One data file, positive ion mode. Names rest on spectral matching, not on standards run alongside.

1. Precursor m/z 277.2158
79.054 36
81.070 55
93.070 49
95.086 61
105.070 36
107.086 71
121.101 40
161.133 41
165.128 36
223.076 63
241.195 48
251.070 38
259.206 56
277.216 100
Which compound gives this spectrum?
Composition C18H29O2+; not identified further. May be an in-source fragment. (p = 0.93). Eluted at 310 s.
Peaks: 277.216: C18H29O2+ (precursor); 259.206: C18H27O+ (H2O lost); 241.195: C18H25+ (2 H2O lost); 165.128: C11H17O+ (C7H12O lost); 161.133: C12H17+ (C6H12O2 lost); 121.101: C9H13+ (C9H16O2 lost); 107.086: C8H11+ (C10H18O2 lost); 105.070: C8H9+ (C10H20O2 lost); 95.086: C7H11+ (C11H18O2 lost); 93.070: C7H9+ (C11H20O2 lost); 81.070: C6H9+ (C12H20O2 lost); 79.054: C6H7+ (C12H22O2 lost)

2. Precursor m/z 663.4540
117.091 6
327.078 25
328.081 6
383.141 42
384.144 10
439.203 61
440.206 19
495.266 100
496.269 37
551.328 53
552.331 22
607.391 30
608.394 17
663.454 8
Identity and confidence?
Putatively Tris(2,4-di-tert-butylphenyl)phosphate (C42H63O4P, [M+H]+): CC(C)(C)c1ccc(OP(=O)(Oc2ccc(C(C)(C)C)cc2C(C)(C)C)Oc2ccc(C(C)(C)C)cc2C(C)(C)C)c(C(C)(C)C)c1. Compound class: Organic acids and derivatives > Organic phosphoric acids and derivatives. Eluted at 348 s.
Peaks: 663.454: C42H64O4P+ (precursor); 607.391: C38H56O4P+ (C4H8 lost); 551.328: C34H48O4P+ (C8H16 lost); 495.266: C30H40O4P+ (C12H24 lost); 439.203: C26H32O4P+; 383.141: C22H24O4P+; 327.078: C18H16O4P+

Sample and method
Source: Zea mays
MS platform: Q-Exactive
Preparation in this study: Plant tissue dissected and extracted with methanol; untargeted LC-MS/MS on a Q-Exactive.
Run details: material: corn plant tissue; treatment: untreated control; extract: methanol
Title: Corn-Bacillus Interaction V
Tags: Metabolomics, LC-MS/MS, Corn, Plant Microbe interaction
